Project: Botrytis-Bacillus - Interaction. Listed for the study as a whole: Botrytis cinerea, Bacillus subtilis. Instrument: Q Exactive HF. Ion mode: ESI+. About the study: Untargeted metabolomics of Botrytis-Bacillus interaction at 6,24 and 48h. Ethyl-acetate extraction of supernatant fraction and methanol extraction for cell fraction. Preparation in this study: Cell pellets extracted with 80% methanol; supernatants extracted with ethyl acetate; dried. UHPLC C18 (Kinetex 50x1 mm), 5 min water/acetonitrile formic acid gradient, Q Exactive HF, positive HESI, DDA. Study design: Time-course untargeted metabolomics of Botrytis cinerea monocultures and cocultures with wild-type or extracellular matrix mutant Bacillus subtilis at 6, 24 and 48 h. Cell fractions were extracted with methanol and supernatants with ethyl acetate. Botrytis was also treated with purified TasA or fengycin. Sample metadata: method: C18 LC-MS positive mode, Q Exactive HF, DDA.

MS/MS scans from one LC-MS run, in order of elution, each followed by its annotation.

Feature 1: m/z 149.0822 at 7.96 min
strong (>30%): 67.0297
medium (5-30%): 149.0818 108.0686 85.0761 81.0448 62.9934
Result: Ion C7H9N4+, likely [M+H]+ of C7H8N4; structure open. Estimated probability 0.93.
Assigned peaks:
- m/z 67.0297 C3H3N2+ (C4H6N2 lost)
- m/z 81.0448 C4H5N2+ (C3H4N2 lost)
- m/z 149.0818 precursor
Chance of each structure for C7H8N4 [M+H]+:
- 3,4-dimethylpyrazolo[5,1-c][1,2,4]triazine, Cc1nnc2ccnn2c1C: 24%
- 2,7-dimethylimidazo[5,1-f][1,2,4]triazine, Cc1ncc2cnc(C)n2n1: 6%
- 4-amino-2,6-dimethylpyrimidine-5-carbonitrile, Cc1nc(C)c(C#N)c(N)n1: 5%
- not listed: 65%

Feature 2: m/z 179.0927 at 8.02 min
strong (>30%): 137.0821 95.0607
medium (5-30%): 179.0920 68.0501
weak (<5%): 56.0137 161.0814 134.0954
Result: Ion formula C8H11N4O+; adduct and structure open. Estimated probability 1.00.
Assigned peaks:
- m/z 56.0137 C2H2NO+ (C6H9N3 lost)
- m/z 68.0501 C4H6N+ (C4H5N3O lost)
- m/z 95.0607 C5H7N2+ (C3H4N2O lost)
- m/z 137.0821 C6H9N4+ (C2H2O lost)
- m/z 179.0920 precursor

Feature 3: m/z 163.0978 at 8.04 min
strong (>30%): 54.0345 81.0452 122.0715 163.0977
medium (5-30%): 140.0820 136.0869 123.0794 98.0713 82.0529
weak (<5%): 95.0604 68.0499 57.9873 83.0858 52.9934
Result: Ion formula C8H11N4+; adduct and structure open. Estimated probability 1.00.
Assigned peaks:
- m/z 54.0345 C3H4N+ (C5H7N3 lost)
- m/z 68.0499 C4H6N+ (C4H5N3 lost)
- m/z 81.0452 C4H5N2+ (C4H6N2 lost)
- m/z 95.0604 C5H7N2+ (C3H4N2 lost)
- m/z 98.0713 C4H8N3+ (C4H3N lost)
- m/z 122.0715 C6H8N3+ (C2H3N lost)
- m/z 136.0869 C7H10N3+ (HCN lost)
- m/z 163.0977 precursor

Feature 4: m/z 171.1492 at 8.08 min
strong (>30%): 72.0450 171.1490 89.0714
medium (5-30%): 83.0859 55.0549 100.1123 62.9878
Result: Ion C9H19N2O+, likely [M+H]+ of C9H18N2O; structure open. Estimated probability 0.90.
Assigned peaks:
- m/z 55.0549 C4H7+ (C5H12N2O lost)
- m/z 72.0450 C3H6NO+ (C6H13N lost)
- m/z 83.0859 C6H11+ (C3H8N2O lost)
- m/z 89.0714 C3H9N2O+ (C6H10 lost)
- m/z 100.1123 C6H14N+ (C3H5NO lost)
- m/z 171.1490 precursor
Chance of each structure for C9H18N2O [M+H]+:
- 3-Cyclohexyl-1,1-dimethylurea, CN(C)C(=O)NC1CCCCC1: 28%
- not listed: 72%

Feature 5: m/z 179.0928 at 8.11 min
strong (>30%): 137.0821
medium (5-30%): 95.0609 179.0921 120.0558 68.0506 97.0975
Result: Ion C8H11N4O+, likely [M+H]+ of C8H10N4O; structure open. Estimated probability 0.91.
Assigned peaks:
- m/z 68.0506 C4H6N+ (C4H5N3O lost)
- m/z 95.0609 C5H7N2+ (C3H4N2O lost)
- m/z 120.0558 C6H6N3+ (C2H5NO lost)
- m/z 137.0821 C6H9N4+ (C2H2O lost)
- m/z 179.0921 precursor

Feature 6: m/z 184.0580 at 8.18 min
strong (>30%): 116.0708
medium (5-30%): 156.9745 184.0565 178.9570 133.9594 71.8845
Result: No annotation.

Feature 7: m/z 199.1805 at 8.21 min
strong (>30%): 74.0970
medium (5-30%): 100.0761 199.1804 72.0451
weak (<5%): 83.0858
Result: Ion C11H23N2O+, likely [M+H]+ of C11H22N2O; structure open. Estimated probability 0.96.
Assigned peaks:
- m/z 72.0451 C3H6NO+ (C8H17N lost)
- m/z 74.0970 C4H12N+ (C7H11NO lost)
- m/z 83.0858 C6H11+ (C5H12N2O lost)
- m/z 100.0761 C5H10NO+ (C6H13N lost)
- m/z 199.1804 precursor
Chance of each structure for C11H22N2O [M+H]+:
- 3-cyclohexyl-1,1-diethylurea, CCN(CC)C(=O)NC1CCCCC1: 20%
- not listed: 80%

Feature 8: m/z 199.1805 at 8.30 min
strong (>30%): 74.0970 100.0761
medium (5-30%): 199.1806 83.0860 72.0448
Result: Ion C11H23N2O+, likely [M+H]+ of C11H22N2O; structure open. Estimated probability 0.96.
Assigned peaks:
- m/z 72.0448 C3H6NO+ (C8H17N lost)
- m/z 74.0970 C4H12N+ (C7H11NO lost)
- m/z 83.0860 C6H11+ (C5H12N2O lost)
- m/z 100.0761 C5H10NO+ (C6H13N lost)
- m/z 199.1806 precursor
Chance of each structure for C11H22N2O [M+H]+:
- 3-cyclohexyl-1,1-diethylurea, CCN(CC)C(=O)NC1CCCCC1: 20%
- not listed: 80%

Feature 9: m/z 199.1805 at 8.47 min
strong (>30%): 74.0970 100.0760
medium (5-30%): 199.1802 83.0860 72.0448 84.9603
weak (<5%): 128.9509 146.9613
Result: Ion C11H23N2O+, likely [M+H]+ of C11H22N2O; structure open. Class: Organic carbonic acids and derivatives. Estimated probability 0.96.
Assigned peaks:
- m/z 72.0448 C3H6NO+ (C8H17N lost)
- m/z 74.0970 C4H12N+ (C7H11NO lost)
- m/z 83.0860 C6H11+ (C5H12N2O lost)
- m/z 100.0760 C5H10NO+ (C6H13N lost)
- m/z 199.1802 precursor
Chance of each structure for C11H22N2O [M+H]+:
- 3-cyclohexyl-1,1-diethylurea, CCN(CC)C(=O)NC1CCCCC1: 45%
- not listed: 55%

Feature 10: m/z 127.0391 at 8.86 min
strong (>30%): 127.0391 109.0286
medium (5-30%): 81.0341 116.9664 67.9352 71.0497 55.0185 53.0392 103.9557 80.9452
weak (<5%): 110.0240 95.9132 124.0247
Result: Ion formula C6H7O3+; adduct and structure open. Estimated probability 1.00.
Assigned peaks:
- m/z 53.0392 C4H5+ (C2H2O3 lost)
- m/z 55.0185 C3H3O+ (C3H4O2 lost)
- m/z 71.0497 C4H7O+ (C2O2 lost)
- m/z 81.0341 C5H5O+ (CH2O2 lost)
- m/z 109.0286 C6H5O2+ (H2O lost)
- m/z 127.0391 precursor

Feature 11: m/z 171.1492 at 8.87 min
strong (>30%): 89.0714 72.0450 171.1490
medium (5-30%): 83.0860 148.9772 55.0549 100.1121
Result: Ion C9H19N2O+, likely [M+H]+ of C9H18N2O; structure open. Estimated probability 0.90.
Assigned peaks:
- m/z 55.0549 C4H7+ (C5H12N2O lost)
- m/z 72.0450 C3H6NO+ (C6H13N lost)
- m/z 83.0860 C6H11+ (C3H8N2O lost)
- m/z 89.0714 C3H9N2O+ (C6H10 lost)
- m/z 100.1121 C6H14N+ (C3H5NO lost)
- m/z 171.1490 precursor
Chance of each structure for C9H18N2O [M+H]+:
- 3-Cyclohexyl-1,1-dimethylurea, CN(C)C(=O)NC1CCCCC1: 28%
- not listed: 72%

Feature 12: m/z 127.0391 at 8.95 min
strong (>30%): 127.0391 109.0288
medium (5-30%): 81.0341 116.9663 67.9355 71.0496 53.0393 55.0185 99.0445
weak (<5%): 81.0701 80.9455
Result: Ion formula C6H7O3+; adduct and structure open. Estimated probability 1.00.
Assigned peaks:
- m/z 53.0393 C4H5+ (C2H2O3 lost)
- m/z 55.0185 C3H3O+ (C3H4O2 lost)
- m/z 71.0496 C4H7O+ (C2O2 lost)
- m/z 81.0341 C5H5O+ (CH2O2 lost)
- m/z 99.0445 C5H7O2+ (CO lost)
- m/z 109.0288 C6H5O2+ (H2O lost)
- m/z 127.0391 precursor

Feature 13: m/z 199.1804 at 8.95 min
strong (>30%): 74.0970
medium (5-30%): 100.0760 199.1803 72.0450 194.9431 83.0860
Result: Ion C11H23N2O+, likely [M+H]+ of C11H22N2O; structure open. Class: Organic carbonic acids and derivatives. Estimated probability 0.96.
Assigned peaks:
- m/z 72.0450 C3H6NO+ (C8H17N lost)
- m/z 74.0970 C4H12N+ (C7H11NO lost)
- m/z 83.0860 C6H11+ (C5H12N2O lost)
- m/z 100.0760 C5H10NO+ (C6H13N lost)
- m/z 199.1803 precursor
Chance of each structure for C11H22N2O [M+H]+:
- 3-cyclohexyl-1,1-diethylurea, CCN(CC)C(=O)NC1CCCCC1: 20%
- not listed: 80%

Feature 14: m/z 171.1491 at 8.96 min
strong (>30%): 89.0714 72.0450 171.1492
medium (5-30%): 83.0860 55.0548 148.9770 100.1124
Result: Ion C9H19N2O+, likely [M+H]+ of C9H18N2O; structure open. Estimated probability 0.90.
Assigned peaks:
- m/z 55.0548 C4H7+ (C5H12N2O lost)
- m/z 72.0450 C3H6NO+ (C6H13N lost)
- m/z 83.0860 C6H11+ (C3H8N2O lost)
- m/z 89.0714 C3H9N2O+ (C6H10 lost)
- m/z 100.1124 C6H14N+ (C3H5NO lost)
- m/z 171.1492 precursor
Chance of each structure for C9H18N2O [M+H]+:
- 3-Cyclohexyl-1,1-dimethylurea, CN(C)C(=O)NC1CCCCC1: 28%
- not listed: 72%

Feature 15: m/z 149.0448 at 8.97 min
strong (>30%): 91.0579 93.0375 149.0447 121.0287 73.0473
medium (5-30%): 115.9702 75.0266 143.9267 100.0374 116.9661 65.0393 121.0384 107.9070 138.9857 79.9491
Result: Not annotated.

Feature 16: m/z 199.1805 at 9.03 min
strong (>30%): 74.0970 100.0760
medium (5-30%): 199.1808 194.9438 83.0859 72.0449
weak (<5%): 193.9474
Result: Ion C11H23N2O+, likely [M+H]+ of C11H22N2O; structure open. Class: Organic carbonic acids and derivatives. Estimated probability 0.95.
Assigned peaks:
- m/z 72.0449 C3H6NO+ (C8H17N lost)
- m/z 74.0970 C4H12N+ (C7H11NO lost)
- m/z 83.0859 C6H11+ (C5H12N2O lost)
- m/z 100.0760 C5H10NO+ (C6H13N lost)
- m/z 199.1808 precursor
Chance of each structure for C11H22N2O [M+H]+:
- 3-cyclohexyl-1,1-diethylurea, CCN(CC)C(=O)NC1CCCCC1: 20%
- not listed: 80%

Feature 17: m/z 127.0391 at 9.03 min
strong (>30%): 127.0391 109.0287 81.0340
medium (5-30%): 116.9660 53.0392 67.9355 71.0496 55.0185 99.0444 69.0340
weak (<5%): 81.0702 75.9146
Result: Ion formula C6H7O3+; adduct and structure open. Estimated probability 1.00.
Assigned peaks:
- m/z 53.0392 C4H5+ (C2H2O3 lost)
- m/z 55.0185 C3H3O+ (C3H4O2 lost)
- m/z 69.0340 C4H5O+ (C2H2O2 lost)
- m/z 71.0496 C4H7O+ (C2O2 lost)
- m/z 81.0340 C5H5O+ (CH2O2 lost)
- m/z 99.0444 C5H7O2+ (CO lost)
- m/z 109.0287 C6H5O2+ (H2O lost)
- m/z 127.0391 precursor

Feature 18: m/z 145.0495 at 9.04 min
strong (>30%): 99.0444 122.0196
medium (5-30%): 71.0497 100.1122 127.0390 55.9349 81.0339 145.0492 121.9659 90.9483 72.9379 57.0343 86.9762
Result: Ion formula C6H9O4+; adduct and structure open. May be an in-source fragment. Estimated probability 1.00.
Assigned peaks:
- m/z 57.0343 C3H5O+ (C3H4O3 lost)
- m/z 71.0497 C4H7O+ (C2H2O3 lost)
- m/z 81.0339 C5H5O+ (CH2O2 + H2O lost)
- m/z 99.0444 C5H7O2+ (CH2O2 lost)
- m/z 127.0390 C6H7O3+ (H2O lost)
- m/z 145.0492 precursor

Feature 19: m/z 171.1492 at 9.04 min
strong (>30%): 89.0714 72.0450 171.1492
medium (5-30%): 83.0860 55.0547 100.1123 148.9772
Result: Ion C9H19N2O+, likely [M+H]+ of C9H18N2O; structure open. Estimated probability 0.90.
Assigned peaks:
- m/z 55.0547 C4H7+ (C5H12N2O lost)
- m/z 72.0450 C3H6NO+ (C6H13N lost)
- m/z 83.0860 C6H11+ (C3H8N2O lost)
- m/z 89.0714 C3H9N2O+ (C6H10 lost)
- m/z 100.1123 C6H14N+ (C3H5NO lost)
- m/z 171.1492 precursor
Chance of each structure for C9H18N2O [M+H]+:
- 3-Cyclohexyl-1,1-dimethylurea, CN(C)C(=O)NC1CCCCC1: 28%
- not listed: 72%

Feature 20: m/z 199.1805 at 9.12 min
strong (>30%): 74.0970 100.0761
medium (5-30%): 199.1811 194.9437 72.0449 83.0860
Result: Ion C11H23N2O+, likely [M+H]+ of C11H22N2O; structure open. Class: Organic carbonic acids and derivatives. Estimated probability 0.95.
Assigned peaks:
- m/z 72.0449 C3H6NO+ (C8H17N lost)
- m/z 74.0970 C4H12N+ (C7H11NO lost)
- m/z 83.0860 C6H11+ (C5H12N2O lost)
- m/z 100.0761 C5H10NO+ (C6H13N lost)
- m/z 199.1811 precursor
Chance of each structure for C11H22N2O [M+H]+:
- 3-cyclohexyl-1,1-diethylurea, CCN(CC)C(=O)NC1CCCCC1: 20%
- not listed: 80%

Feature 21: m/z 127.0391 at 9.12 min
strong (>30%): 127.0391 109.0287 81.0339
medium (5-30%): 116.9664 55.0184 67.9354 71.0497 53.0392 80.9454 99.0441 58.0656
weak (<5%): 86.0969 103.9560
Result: Ion formula C6H7O3+; adduct and structure open. Estimated probability 1.00.
Assigned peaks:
- m/z 53.0392 C4H5+ (C2H2O3 lost)
- m/z 55.0184 C3H3O+ (C3H4O2 lost)
- m/z 71.0497 C4H7O+ (C2O2 lost)
- m/z 81.0339 C5H5O+ (CH2O2 lost)
- m/z 99.0441 C5H7O2+ (CO lost)
- m/z 109.0287 C6H5O2+ (H2O lost)
- m/z 127.0391 precursor

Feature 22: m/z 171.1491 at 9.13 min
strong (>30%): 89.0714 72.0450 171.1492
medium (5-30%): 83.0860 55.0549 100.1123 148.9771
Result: Ion C9H19N2O+, likely [M+H]+ of C9H18N2O; structure open. Estimated probability 0.91.
Assigned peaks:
- m/z 55.0549 C4H7+ (C5H12N2O lost)
- m/z 72.0450 C3H6NO+ (C6H13N lost)
- m/z 83.0860 C6H11+ (C3H8N2O lost)
- m/z 89.0714 C3H9N2O+ (C6H10 lost)
- m/z 100.1123 C6H14N+ (C3H5NO lost)
- m/z 171.1492 precursor
Chance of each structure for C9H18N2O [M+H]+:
- 3-Cyclohexyl-1,1-dimethylurea, CN(C)C(=O)NC1CCCCC1: 28%
- not listed: 72%

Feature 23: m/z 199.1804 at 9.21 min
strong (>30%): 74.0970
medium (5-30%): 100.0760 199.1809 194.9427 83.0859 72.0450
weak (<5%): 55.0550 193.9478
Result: Ion C11H23N2O+, likely [M+H]+ of C11H22N2O; structure open. Class: Organic carbonic acids and derivatives. Estimated probability 0.95.
Assigned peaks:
- m/z 72.0450 C3H6NO+ (C8H17N lost)
- m/z 74.0970 C4H12N+ (C7H11NO lost)
- m/z 83.0859 C6H11+ (C5H12N2O lost)
- m/z 100.0760 C5H10NO+ (C6H13N lost)
- m/z 199.1809 precursor
Chance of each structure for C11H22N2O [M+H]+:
- 3-cyclohexyl-1,1-diethylurea, CCN(CC)C(=O)NC1CCCCC1: 20%
- not listed: 80%

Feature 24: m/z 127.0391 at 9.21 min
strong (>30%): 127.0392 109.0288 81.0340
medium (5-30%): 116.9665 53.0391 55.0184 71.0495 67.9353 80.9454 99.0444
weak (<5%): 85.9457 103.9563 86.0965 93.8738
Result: Ion formula C6H7O3+; adduct and structure open. Estimated probability 1.00.
Assigned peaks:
- m/z 53.0391 C4H5+ (C2H2O3 lost)
- m/z 55.0184 C3H3O+ (C3H4O2 lost)
- m/z 71.0495 C4H7O+ (C2O2 lost)
- m/z 81.0340 C5H5O+ (CH2O2 lost)
- m/z 99.0444 C5H7O2+ (CO lost)
- m/z 109.0288 C6H5O2+ (H2O lost)
- m/z 127.0392 precursor

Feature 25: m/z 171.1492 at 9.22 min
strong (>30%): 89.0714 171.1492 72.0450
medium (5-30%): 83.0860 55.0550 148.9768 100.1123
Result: Ion C9H19N2O+, likely [M+H]+ of C9H18N2O; structure open. Estimated probability 0.90.
Assigned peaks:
- m/z 55.0550 C4H7+ (C5H12N2O lost)
- m/z 72.0450 C3H6NO+ (C6H13N lost)
- m/z 83.0860 C6H11+ (C3H8N2O lost)
- m/z 89.0714 C3H9N2O+ (C6H10 lost)
- m/z 100.1123 C6H14N+ (C3H5NO lost)
- m/z 171.1492 precursor
Chance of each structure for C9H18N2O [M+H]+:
- 3-Cyclohexyl-1,1-dimethylurea, CN(C)C(=O)NC1CCCCC1: 28%
- not listed: 72%
